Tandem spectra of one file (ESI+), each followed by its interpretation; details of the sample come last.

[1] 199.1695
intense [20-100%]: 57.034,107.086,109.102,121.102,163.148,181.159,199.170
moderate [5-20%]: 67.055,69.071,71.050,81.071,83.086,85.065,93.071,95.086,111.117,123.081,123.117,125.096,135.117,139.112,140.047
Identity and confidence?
Ion C12H23O2+, likely [M+H]+ of C12H22O2; structure open. Estimated probability 0.96. Retention 13.4 min.
Peaks: 199.170: C12H23O2+ precursor; 181.159: C12H21O+; 163.148: C12H19+; 139.112: C9H15O+; 135.117: C10H15+; 125.096: C8H13O+; 123.117: C9H15+; 121.102: C9H13+; 111.117: C8H15+; 109.102: C8H13+; 107.086: C8H11+; 95.086: C7H11+; 93.071: C7H9+; 85.065: C5H9O+; 83.086: C6H11+; 81.071: C6H9+; 71.050: C4H7O+; 69.071: C5H9+; 67.055: C5H7+; 57.034: C3H5O+

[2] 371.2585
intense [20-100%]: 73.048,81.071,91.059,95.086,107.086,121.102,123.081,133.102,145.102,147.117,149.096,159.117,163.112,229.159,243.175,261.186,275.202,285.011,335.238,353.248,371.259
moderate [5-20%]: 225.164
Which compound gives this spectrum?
The ion is C24H35O3+. Estimated probability 1.00. Retention 13.5 min.
Peaks: 371.259: C24H35O3+ precursor; 353.248: C24H33O2+; 335.238: C24H31O+; 275.202: C18H27O2+; 261.186: C17H25O2+; 243.175: C17H23O+; 229.159: C16H21O+; 225.164: C17H21+; 163.112: C11H15O+; 159.117: C12H15+; 149.096: C10H13O+; 147.117: C11H15+; 145.102: C11H13+; 133.102: C10H13+; 123.081: C8H11O+; 121.102: C9H13+; 107.086: C8H11+; 95.086: C7H11+; 81.071: C6H9+

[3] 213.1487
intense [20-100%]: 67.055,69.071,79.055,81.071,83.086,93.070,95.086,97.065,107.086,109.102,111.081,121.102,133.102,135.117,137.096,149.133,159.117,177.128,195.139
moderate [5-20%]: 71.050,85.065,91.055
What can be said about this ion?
The ion is C12H21O3+. Estimated probability 1.00. Retention 13.5 min.
Peaks: 195.139: C12H19O2+; 177.128: C12H17O+; 159.117: C12H15+; 149.133: C11H17+; 137.096: C9H13O+; 135.117: C10H15+; 133.102: C10H13+; 121.102: C9H13+; 111.081: C7H11O+; 109.102: C8H13+; 107.086: C8H11+; 97.065: C6H9O+; 95.086: C7H11+; 93.070: C7H9+; 91.055: C7H7+; 85.065: C5H9O+; 83.086: C6H11+; 81.071: C6H9+; 79.055: C6H7+; 71.050: C4H7O+; 69.071: C5H9+; 67.055: C5H7+

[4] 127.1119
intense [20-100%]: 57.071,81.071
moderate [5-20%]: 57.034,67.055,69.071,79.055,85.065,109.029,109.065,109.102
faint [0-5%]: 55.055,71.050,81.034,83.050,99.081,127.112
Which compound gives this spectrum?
The ion is C8H15O+. May be an in-source fragment. Estimated probability 1.00. Retention 13.5 min.
Peaks: 127.112: C8H15O+ precursor; 109.102: C8H13+; 85.065: C5H9O+; 81.071: C6H9+; 79.055: C6H7+; 71.050: C4H7O+; 69.071: C5H9+; 67.055: C5H7+; 57.071: C4H9+; 57.034: C3H5O+

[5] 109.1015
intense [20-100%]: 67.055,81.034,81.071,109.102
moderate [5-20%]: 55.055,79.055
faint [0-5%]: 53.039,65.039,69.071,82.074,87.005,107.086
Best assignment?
The ion is C8H13+. Estimated probability 1.00. Retention 13.5 min.
Peaks: 109.102: C8H13+ precursor; 81.071: C6H9+; 79.055: C6H7+; 67.055: C5H7+; 55.055: C4H7+

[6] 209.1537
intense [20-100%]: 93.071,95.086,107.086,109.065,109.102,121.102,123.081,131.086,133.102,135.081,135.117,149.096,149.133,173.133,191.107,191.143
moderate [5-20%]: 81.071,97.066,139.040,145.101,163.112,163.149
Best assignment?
The ion is C13H21O2+. Estimated probability 1.00. Retention 13.5 min.
Peaks: 191.143: C13H19O+; 173.133: C13H17+; 163.149: C12H19+; 163.112: C11H15O+; 149.133: C11H17+; 149.096: C10H13O+; 145.101: C11H13+; 135.117: C10H15+; 135.081: C9H11O+; 133.102: C10H13+; 131.086: C10H11+; 123.081: C8H11O+; 121.102: C9H13+; 109.102: C8H13+; 109.065: C7H9O+; 107.086: C8H11+; 97.066: C6H9O+; 95.086: C7H11+; 93.071: C7H9+; 81.071: C6H9+

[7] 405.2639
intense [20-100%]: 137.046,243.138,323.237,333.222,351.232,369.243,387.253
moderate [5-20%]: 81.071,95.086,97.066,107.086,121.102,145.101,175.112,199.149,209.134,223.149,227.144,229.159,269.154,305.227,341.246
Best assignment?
Ion C24H37O5+, likely [M+H]+ of C24H36O5; structure open. Estimated probability 0.92. Retention 13.5 min.
Peaks: 387.253: C24H35O4+; 369.243: C24H33O3+; 351.232: C24H31O2+; 333.222: C24H29O+; 323.237: C23H31O+; 305.227: C23H29+; 243.138: C16H19O2+; 229.159: C16H21O+; 227.144: C16H19O+; 209.134: C16H17+; 199.149: C15H19+; 175.112: C12H15O+; 145.101: C11H13+; 121.102: C9H13+; 107.086: C8H11+; 97.066: C6H9O+; 95.086: C7H11+; 81.071: C6H9+
Chance of each structure: 7beta-hydroxy-3,12-dioxo-5beta-cholan-24-oate, CC(CCC(=O)O)C1CCC2C3C(O)CC4CC(=O)CCC4(C)C3CC(=O)C12C as [M+H]+ 14%; 3alpha,12alpha-Dihydroxy-6-oxo-5beta-chol-7-en-24-oic Acid, CC(CCC(=O)O)C1CCC2C3=CC(=O)C4CC(O)CCC4(C)C3CC(O)C21C as [M+H]+ 11%; CC(CCC(=O)O)C1CCC2C3C(O)CC4CC(O)CCC4(C)C3C(=O)C(O)C12C as [M+H-H2O]+ 4%; CC12CCC(O)CC1CC(=O)C1(C)C2CC(=O)C2(C)C(CCCC(=O)O)CCC21 as [M+H]+ 3%; other 68%

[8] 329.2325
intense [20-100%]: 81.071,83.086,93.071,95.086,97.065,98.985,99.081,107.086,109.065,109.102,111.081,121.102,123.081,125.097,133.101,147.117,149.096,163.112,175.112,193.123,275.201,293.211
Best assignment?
The ion is C18H33O5+. Estimated probability 0.98. Retention 13.5 min.
Peaks: 293.211: C18H29O3+; 275.201: C18H27O2+; 175.112: C12H15O+; 163.112: C11H15O+; 149.096: C10H13O+; 147.117: C11H15+; 133.101: C10H13+; 125.097: C8H13O+; 123.081: C8H11O+; 121.102: C9H13+; 111.081: C7H11O+; 109.102: C8H13+; 109.065: C7H9O+; 107.086: C8H11+; 99.081: C6H11O+; 97.065: C6H9O+; 95.086: C7H11+; 93.071: C7H9+; 83.086: C6H11+; 81.071: C6H9+

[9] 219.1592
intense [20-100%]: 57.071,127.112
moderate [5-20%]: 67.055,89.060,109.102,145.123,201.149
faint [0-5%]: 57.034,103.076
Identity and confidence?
C11H22O4, seen as [M+H]+: MG 8:0. Retention 13.5 min.
Peaks: 201.149: C11H21O3+; 145.123: C8H17O2+; 127.112: C8H15O+; 109.102: C8H13+; 103.076: C5H11O2+; 89.060: C4H9O2+; 67.055: C5H7+; 57.071: C4H9+; 57.034: C3H5O+

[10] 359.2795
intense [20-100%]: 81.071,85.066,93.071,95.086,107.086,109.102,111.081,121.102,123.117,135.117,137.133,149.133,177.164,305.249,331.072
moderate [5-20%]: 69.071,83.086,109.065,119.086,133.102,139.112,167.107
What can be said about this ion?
Level 3: related to FA 18:1;O2, with +C2H4O (+44.0262 Da). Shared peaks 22, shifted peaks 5. So [M+H]+ of C20H38O5. Treat the relationship as a lead only. Retention 13.5 min.
Peaks: 305.249: C20H33O2+; 149.133: C11H17+; 139.112: C9H15O+; 137.133: C10H17+; 135.117: C10H15+; 123.117: C9H15+; 121.102: C9H13+; 119.086: C9H11+; 111.081: C7H11O+; 109.102: C8H13+; 107.086: C8H11+; 95.086: C7H11+; 93.071: C7H9+; 85.066: C5H9O+; 83.086: C6H11+; 81.071: C6H9+; 69.071: C5H9+

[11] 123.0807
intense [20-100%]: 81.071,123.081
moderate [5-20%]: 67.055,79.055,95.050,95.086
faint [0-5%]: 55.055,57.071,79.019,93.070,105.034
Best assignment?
The ion is C8H11O+. Estimated probability 1.00. Retention 13.6 min.
Peaks: 123.081: C8H11O+ precursor; 95.086: C7H11+; 95.050: C6H7O+; 81.071: C6H9+; 79.055: C6H7+; 67.055: C5H7+; 57.071: C4H9+; 55.055: C4H7+

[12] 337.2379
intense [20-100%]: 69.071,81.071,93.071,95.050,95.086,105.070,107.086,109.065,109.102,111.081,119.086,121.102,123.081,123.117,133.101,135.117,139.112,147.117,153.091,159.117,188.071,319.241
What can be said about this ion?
The ion is C20H33O4+. Estimated probability 1.00. Retention 13.6 min.
Peaks: 159.117: C12H15+; 153.091: C9H13O2+; 147.117: C11H15+; 139.112: C9H15O+; 135.117: C10H15+; 133.101: C10H13+; 123.117: C9H15+; 123.081: C8H11O+; 121.102: C9H13+; 119.086: C9H11+; 111.081: C7H11O+; 109.102: C8H13+; 109.065: C7H9O+; 107.086: C8H11+; 105.070: C8H9+; 95.086: C7H11+; 95.050: C6H7O+; 93.071: C7H9+; 81.071: C6H9+; 69.071: C5H9+

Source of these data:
Organism: Mus musculus
Acquired on: Q-Exactive
Study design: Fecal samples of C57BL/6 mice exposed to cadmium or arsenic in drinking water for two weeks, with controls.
Strain: C57BL/6
Material: feces
Time: 2 weeks exposure
Medium: drinking water
Method: nanoLC Q-Exactive positive DDA
Project: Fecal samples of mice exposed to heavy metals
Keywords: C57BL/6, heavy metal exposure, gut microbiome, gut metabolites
